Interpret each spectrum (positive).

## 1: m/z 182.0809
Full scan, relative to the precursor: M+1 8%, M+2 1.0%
91.0542 [0.134] [C7H7+ (C2H5NO3 lost)], 95.0492 [0.041] [C6H7O+ (C3H5NO2 lost)], 119.0492 [0.315] [C8H7O+ (CH5NO2 lost)], 123.0441 [0.554] [C7H7O2+ (C2H5NO lost)], 136.0758 [1.000] [C8H10NO+ (CH2O2 lost)], 147.0440 [0.169] [C9H7O2+ (H2O + NH3 lost)], 165.0548 [0.170] [C9H9O3+ (NH3 lost)]
Annotation?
Tyrosine, C9H11NO3, [M+H]+, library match (level 2). SMILES c1cc(CC(N)C(=O)O)ccc1O. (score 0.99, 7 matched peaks). RT = 7.9 min Collision energy 40.

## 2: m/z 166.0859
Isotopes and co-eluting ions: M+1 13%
77.0913 [0.036], 103.0543 [0.033], 108.0116 [0.036], 120.0808 [1.000] [C8H10N+ phenylalanine immonium], 126.0219 [0.111]
Identity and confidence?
Phenylalanine, NC(Cc1ccccc1)C(=O)O; C9H11NO2, [M+H]+. No standard was run. (p = 0.92). RT = 7.9 min Collision energy 40.
Possible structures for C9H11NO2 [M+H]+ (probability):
Phenylalanine, NC(Cc1ccccc1)C(=O)O 0.92
none of these 0.08

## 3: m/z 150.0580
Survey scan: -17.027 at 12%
56.0498 [1.000] [C3H6N+ (C2H6O2S lost)], 61.0108 [0.410] [C2H5S+ (C3H7NO2 lost)], 74.0235 [0.060] [C2H4NO2+ (C3H8S lost)], 74.0598 [0.058] [C3H8NO+ (C2H4OS lost)], 85.0283 [0.030] [C4H5O2+ (CH7NS lost)], 87.0264 [0.124] [C4H7S+ (CH5NO2 lost)], 88.0757 [0.031], 102.0549 [0.284] [C4H8NO2+ (CH4S lost)], 104.0528 [0.769] [C4H10NS+ (CH2O2 lost)], 132.1016 [0.033], 133.0317 [0.468] [C5H9O2S+ (NH3 lost)], 150.0580 [0.045] [precursor]
Best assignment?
Methionine, C5H11NO2S, [M+H]+, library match (level 2). SMILES CSCCC(N)C(=O)O. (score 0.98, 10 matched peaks). RT = 7.9 min Collision energy 40.

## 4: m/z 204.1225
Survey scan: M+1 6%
60.0810 [0.104] [C3H10N+], 85.0284 [1.000] [C4H5O2+], 144.1017 [0.032], 145.0494 [0.058] [C6H9O4+ (C3H9N lost)], 204.1216 [0.060] [precursor]
What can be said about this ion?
Ion formula C9H18NO4+; adduct and structure open. (p = 1.00). RT = 7.9 min Collision energy 40.

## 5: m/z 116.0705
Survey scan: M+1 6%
55.0546 [0.106] [C4H7+ (CH3NO2 lost)], 70.0652 [0.054] [C4H8N+ (CH2O2 lost)], 72.0808 [1.000] [C4H10N+ (CO2 lost)]
Best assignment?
Ion formula C5H10NO2+; adduct and structure open. (p = 1.00). RT = 8.0 min Collision energy 40.

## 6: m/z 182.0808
91.0543 [0.124] [C7H7+ (C2H5NO3 lost)], 95.0490 [0.066] [C6H7O+ (C3H5NO2 lost)], 98.9754 [0.110], 99.9788 [0.040], 116.9858 [0.068], 117.9889 [0.033], 119.0491 [0.341] [C8H7O+ (CH5NO2 lost)], 123.0440 [0.578] [C7H7O2+ (C2H5NO lost)], 134.9965 [0.058], 136.0757 [1.000] [C8H10NO+ (CH2O2 lost)], 147.0440 [0.188] [C9H7O2+ (H2O + NH3 lost)], 165.0546 [0.169] [C9H9O3+ (NH3 lost)]
What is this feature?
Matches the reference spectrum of Tyrosine. Formula C9H11NO3, ion [M+H]+, structure NC(Cc1ccc(O)cc1)C(=O)O. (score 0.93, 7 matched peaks). RT = 8.0 min Collision energy 40.

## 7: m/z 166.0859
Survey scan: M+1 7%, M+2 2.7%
103.0543 [0.038], 120.0807 [1.000] [C8H10N+ phenylalanine immonium]
Which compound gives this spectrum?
Phenylalanine, NC(Cc1ccccc1)C(=O)O; C9H11NO2, [M+H]+. No standard was run. (p = 0.94). RT = 8.1 min Collision energy 40.
Possible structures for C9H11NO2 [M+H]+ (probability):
Phenylalanine, NC(Cc1ccccc1)C(=O)O 0.94
none of these 0.06

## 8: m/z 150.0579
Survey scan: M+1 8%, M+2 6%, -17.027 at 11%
56.0498 [1.000] [C3H6N+ (C2H6O2S lost)], 61.0109 [0.432] [C2H5S+ (C3H7NO2 lost)], 74.0235 [0.067] [C2H4NO2+ (C3H8S lost)], 74.0600 [0.060] [C3H8NO+ (C2H4OS lost)], 87.0263 [0.108] [C4H7S+ (CH5NO2 lost)], 88.0755 [0.062], 102.0549 [0.259] [C4H8NO2+ (CH4S lost)], 104.0528 [0.838] [C4H10NS+ (CH2O2 lost)], 132.1018 [0.097], 133.0317 [0.632] [C5H9O2S+ (NH3 lost)], 150.0578 [0.052] [precursor]
Which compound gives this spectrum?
Putatively Methionine (C5H11NO2S, [M+H]+): CSCCC(N)C(=O)O. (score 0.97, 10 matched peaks). RT = 8.1 min Collision energy 40.

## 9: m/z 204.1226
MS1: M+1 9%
60.0810 [0.117] [C3H10N+], 85.0284 [1.000] [C4H5O2+], 112.1120 [0.099] [C7H14N+ (C2H4O4 lost)], 113.1153 [0.164], 129.1388 [0.041], 130.1421 [0.077], 144.1015 [0.035], 145.0494 [0.058] [C6H9O4+ (C3H9N lost)], 158.1288 [0.116]
What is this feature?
Ion formula C9H18NO4+; adduct and structure open. Class: Carboxylic acids and derivatives. (p = 1.00). RT = 8.1 min Collision energy 40.

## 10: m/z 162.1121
60.0809 [0.182] [C3H10N+], 72.0444 [0.203] [C3H6NO+ (C4H10O2 lost)], 73.0646 [0.239] [C4H9O+ (C3H7NO2 lost)], 74.0721 [0.371], 84.0442 [0.169] [C4H6NO+ (C3H10O2 lost)], 84.0805 [0.143] [C5H10N+ (C2H6O3 lost)], 85.0285 [0.187] [C4H5O2+ (C3H11NO lost)], 90.0549 [0.144] [C3H8NO2+ (C4H8O lost)], 96.0441 [0.131] [C5H6NO+ (C2H10O2 lost)], 97.0284 [0.371], 98.0601 [0.151] [C5H8NO+ (C2H8O2 lost)], 102.0911 [0.708] [C5H12NO+ (C2H4O2 lost)], 103.0391 [0.347] [C4H7O3+ (C3H9N lost)], 116.0633 [0.162], 116.0700 [0.755] [C5H10NO2+ (C2H6O lost)], 121.0808 [0.328], 144.0654 [0.242], 162.1127 [1.000] [precursor]
Best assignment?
Ion formula C7H16NO3+; adduct and structure open. (p = 0.92). RT = 8.2 min Collision energy 40.

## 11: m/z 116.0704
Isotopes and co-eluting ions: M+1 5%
55.0546 [0.090] [C4H7+ (CH3NO2 lost)], 72.0808 [1.000] [C4H10N+ (CO2 lost)]
Best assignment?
Ion formula C5H10NO2+; adduct and structure open. (p = 1.00). RT = 8.2 min Collision energy 40.

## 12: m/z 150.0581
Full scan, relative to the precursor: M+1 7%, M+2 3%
56.0498 [1.000] [C3H6N+ (C2H6O2S lost)], 61.0109 [0.476] [C2H5S+ (C3H7NO2 lost)], 70.0652 [0.052], 74.0236 [0.049] [C2H4NO2+ (C3H8S lost)], 74.0600 [0.132] [C3H8NO+ (C2H4OS lost)], 84.0441 [0.035] [C4H6NO+ (CH6OS lost)], 85.0282 [0.047] [C4H5O2+ (CH7NS lost)], 87.0261 [0.118] [C4H7S+ (CH5NO2 lost)], 88.0757 [0.077], 102.0549 [0.295] [C4H8NO2+ (CH4S lost)], 104.0528 [0.936] [C4H10NS+ (CH2O2 lost)], 132.1017 [0.123], 133.0317 [0.536] [C5H9O2S+ (NH3 lost)], 150.0576 [0.070] [precursor]
What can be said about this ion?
[M+H]+, C5H11NO2S, CSCCC(N)C(=O)O, Methionine [level 2]. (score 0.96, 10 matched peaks). RT = 8.3 min Collision energy 40.

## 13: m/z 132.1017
68.0496 [0.091] [C4H6N+ (C2H8O2 lost)], 69.0700 [0.078] [C5H9+ (CH5NO2 lost)], 86.0600 [0.338] [C4H8NO+ (C2H6O lost)], 86.0963 [1.000] [C5H12N+ (CH2O2 lost)], 90.0549 [0.682] [C3H8NO2+ (C3H6 lost)], 132.1018 [0.038] [precursor]
What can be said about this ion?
Likely formula C6H13NO2 ([M+H]+, ion C6H14NO2+). (p = 0.96). RT = 8.3 min Collision energy 40.
Possible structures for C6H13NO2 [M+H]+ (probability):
Leucine, CC(C)CC(N)C(=O)O 0.27
Isoleucine, CCC(C)C(N)C(=O)O 0.06
none of these 0.67

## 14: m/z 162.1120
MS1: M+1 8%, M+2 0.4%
60.0810 [0.305] [C3H10N+], 85.0284 [0.112] [C4H5O2+ (C3H11NO lost)], 102.0914 [0.101] [C5H12NO+ (C2H4O2 lost)], 103.0389 [0.449] [C4H7O3+ (C3H9N lost)], 162.1123 [1.000] [precursor]
Best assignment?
Ion formula C7H16NO3+; adduct and structure open. (p = 1.00). RT = 8.4 min Collision energy 40.

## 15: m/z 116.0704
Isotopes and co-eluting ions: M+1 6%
55.0546 [0.085] [C4H7+ (CH3NO2 lost)], 72.0808 [1.000] [C4H10N+ (CO2 lost)], 86.0964 [0.414], 101.1198 [0.075]
What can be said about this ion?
Ion formula C5H10NO2+; adduct and structure open. (p = 1.00). RT = 8.4 min Collision energy 40.

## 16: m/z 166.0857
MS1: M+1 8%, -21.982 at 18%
103.0543 [0.043] [C8H7+ (CH5NO2 lost)], 120.0807 [1.000] [C8H10N+ (CH2O2 lost)], 166.0862 [0.057] [precursor]
What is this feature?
Level 2: Phenylalanine | C9H11NO2 | [M+H]+ | C(c1ccccc1)C(N)C(=O)O. RT = 8.5 min Collision energy 40.

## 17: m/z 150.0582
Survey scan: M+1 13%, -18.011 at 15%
56.0498 [1.000] [C3H6N+ (C2H6O2S lost)], 61.0109 [0.469] [C2H5S+ (C3H7NO2 lost)], 74.0237 [0.063] [C2H4NO2+ (C3H8S lost)], 74.0598 [0.049] [C3H8NO+ (C2H4OS lost)], 85.0283 [0.036] [C4H5O2+ (CH7NS lost)], 87.0262 [0.132] [C4H7S+ (CH5NO2 lost)], 88.0757 [0.047], 102.0548 [0.268] [C4H8NO2+ (CH4S lost)], 104.0528 [0.735] [C4H10NS+ (CH2O2 lost)], 132.1017 [0.108], 133.0317 [0.494] [C5H9O2S+ (NH3 lost)]
Which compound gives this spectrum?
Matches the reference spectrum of Methionine. Formula C5H11NO2S, ion [M+H]+, structure CSCCC(N)C(=O)O. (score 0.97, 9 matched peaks). RT = 8.5 min Collision energy 40.

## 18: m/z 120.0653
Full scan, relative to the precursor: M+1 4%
56.0498 [0.490] [C3H6N+ (CH2O2 + H2O lost)], 57.0337 [0.031], 74.0600 [1.000] [C3H8NO+ (CH2O2 lost)], 84.0444 [0.066] [C4H6NO+ (2 H2O lost)], 102.0549 [0.231] [C4H8NO2+ (H2O lost)], 120.0654 [0.058] [precursor]
What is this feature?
Likely formula C4H9NO3 ([M+H]+, ion C4H10NO3+). (p = 1.00). RT = 8.5 min Collision energy 40.
Possible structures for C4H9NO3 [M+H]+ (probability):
threonine, CC(O)C(N)C(=O)O 0.16
none of these 0.84

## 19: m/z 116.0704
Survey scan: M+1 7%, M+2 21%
55.0546 [0.094] [C4H7+ (CH3NO2 lost)], 72.0557 [0.063], 72.0808 [1.000] [C4H10N+ (CO2 lost)], 76.0392 [0.059] [C2H6NO2+ (C3H4 lost)], 86.0965 [0.035], 101.0346 [0.045]
Best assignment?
Ion formula C5H10NO2+; adduct and structure open. (p = 1.00). RT = 8.6 min Collision energy 40.

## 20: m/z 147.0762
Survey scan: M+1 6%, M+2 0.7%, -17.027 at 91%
84.0444 [1.000] [C4H6NO+ (CH5NO2 lost)], 101.0708 [0.045] [C4H9N2O+ (CH2O2 lost)], 102.0550 [0.044] [C4H8NO2+ (CH3NO lost)], 130.0499 [0.543] [C5H8NO3+ (NH3 lost)]
What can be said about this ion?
Glutamine, NC(=O)CCC(N)C(=O)O; C5H10N2O3, [M+H]+. No standard was run. (p = 0.91). RT = 8.7 min Collision energy 40.
Possible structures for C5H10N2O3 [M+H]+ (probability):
Glutamine, NC(=O)CCC(N)C(=O)O 0.91
none of these 0.09

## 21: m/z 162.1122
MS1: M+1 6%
60.0811 [0.310] [C3H10N+], 71.9466 [0.014], 85.0285 [0.116] [C4H5O2+ (C3H11NO lost)], 98.0598 [0.020] [C5H8NO+ (C2H8O2 lost)], 102.0915 [0.153] [C5H12NO+ (C2H4O2 lost)], 103.0390 [0.461] [C4H7O3+ (C3H9N lost)], 162.1125 [1.000] [precursor]
What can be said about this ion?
Ion formula C7H16NO3+; adduct and structure open. (p = 1.00). RT = 8.7 min Collision energy 40.

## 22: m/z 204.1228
60.0810 [0.077] [C3H10N+], 84.0444 [0.037], 85.0284 [1.000] [C4H5O2+], 112.1121 [0.040], 113.1153 [0.041], 129.1020 [0.104], 130.1423 [0.052], 145.0494 [0.054] [C6H9O4+ (C3H9N lost)], 204.1225 [0.059] [precursor]
Which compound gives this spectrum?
Ion formula C9H18NO4+; adduct and structure open. (p = 1.00). RT = 8.7 min Collision energy 40.

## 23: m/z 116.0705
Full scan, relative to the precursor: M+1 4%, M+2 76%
55.0546 [0.103] [C4H7+ (CH3NO2 lost)], 72.0557 [0.169], 72.0808 [1.000] [C4H10N+ (CO2 lost)], 73.0396 [0.076], 76.0393 [0.192] [C2H6NO2+ (C3H4 lost)], 101.0346 [0.132]
Which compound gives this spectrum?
Ion formula C5H10NO2+; adduct and structure open. (p = 1.00). RT = 8.8 min Collision energy 40.

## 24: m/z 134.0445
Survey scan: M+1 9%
74.0237 [1.000] [C2H4NO2+ (C2H4O2 lost)], 76.0757 [0.265], 86.0963 [0.041], 88.0393 [0.682] [C3H6NO2+ (CH2O2 lost)], 88.0755 [0.033], 92.0592 [0.049], 116.0344 [0.059] [C4H6NO3+ (H2O lost)], 134.0447 [0.051] [precursor]
Identity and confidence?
Aspartic acid, NC(CC(=O)O)C(=O)O; C4H7NO4, [M+H]+. No standard was run. (p = 0.94). RT = 8.8 min Collision energy 40.
Possible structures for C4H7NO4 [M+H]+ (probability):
Aspartic acid, NC(CC(=O)O)C(=O)O 0.94
none of these 0.06

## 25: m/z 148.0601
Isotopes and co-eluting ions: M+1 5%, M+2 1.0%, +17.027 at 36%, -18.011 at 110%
84.0444 [1.000] [C4H6NO+ (CH2O2 + H2O lost)], 85.0476 [0.087], 102.0549 [0.238] [C4H8NO2+ (CH2O2 lost)], 130.0500 [0.128] [C5H8NO3+ (H2O lost)], 131.0534 [0.069]
Which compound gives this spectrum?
Level 2: glutamic acid | C5H9NO4 | [M+H]+ | O=C(O)CCC(N)C(=O)O. RT = 8.9 min Collision energy 40.

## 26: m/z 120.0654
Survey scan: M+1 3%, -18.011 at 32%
56.0498 [0.501] [C3H6N+ (CH2O2 + H2O lost)], 57.0337 [0.033], 74.0601 [1.000] [C3H8NO+ (CH2O2 lost)], 74.0786 [0.137], 84.0443 [0.050] [C4H6NO+ (2 H2O lost)], 102.0549 [0.223] [C4H8NO2+ (H2O lost)], 120.0658 [0.059] [precursor]
Annotation?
Likely formula C4H9NO3 ([M+H]+, ion C4H10NO3+). (p = 1.00). RT = 8.9 min Collision energy 40.
Possible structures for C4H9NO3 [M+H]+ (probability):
threonine, CC(O)C(N)C(=O)O 0.16
none of these 0.84

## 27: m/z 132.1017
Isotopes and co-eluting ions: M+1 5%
69.0699 [0.066] [C5H9+ (CH5NO2 lost)], 86.0601 [0.085] [C4H8NO+ (C2H6O lost)], 86.0964 [1.000] [C5H12N+ (CH2O2 lost)], 90.0549 [0.131] [C3H8NO2+ (C3H6 lost)]
What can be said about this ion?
Likely formula C6H13NO2 ([M+H]+, ion C6H14NO2+). (p = 0.97). RT = 8.9 min Collision energy 40.
Possible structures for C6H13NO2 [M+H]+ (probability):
Leucine, CC(C)CC(N)C(=O)O 0.30
Isoleucine, CCC(C)C(N)C(=O)O 0.06
none of these 0.64

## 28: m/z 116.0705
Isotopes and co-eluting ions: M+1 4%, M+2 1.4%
55.0546 [0.093] [C4H7+ (CH3NO2 lost)], 72.0808 [1.000] [C4H10N+ (CO2 lost)]
Which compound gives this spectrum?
Ion formula C5H10NO2+; adduct and structure open. (p = 1.00). RT = 9.0 min Collision energy 40.

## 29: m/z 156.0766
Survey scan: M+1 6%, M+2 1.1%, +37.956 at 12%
60.0568 [0.030], 83.0604 [0.047] [C4H7N2+ (piece *Cc1cnc[nH]1)], 95.0603 [0.055] [C5H7N2+ (CH3NO2 lost)], 110.0713 [1.000] [C5H8N3+ histidine immonium], 156.0768 [0.090] [precursor]
Which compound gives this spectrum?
Level 2: histidine | C6H9N3O2 | [M+H]+ | O=C(O)C(N)Cc1cnc[nH]1 A positional isomer or stereoisomer could give the same spectrum. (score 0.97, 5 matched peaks). RT = 9.0 min Collision energy 40.

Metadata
Organism: Mus musculus
Instrument: Thermo Q Exactive Orbitrap
Time: 2 hours after treatment
Material: tumor interstitial fluid (pancreatic ductal adenocarcinoma)
Treatment: vehicle (saline, oral gavage)
Run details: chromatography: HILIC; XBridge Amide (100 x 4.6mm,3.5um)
Title: HPLC-MS-MS analysis amino acid levels in PDAC IF samples upon arginase inhibition
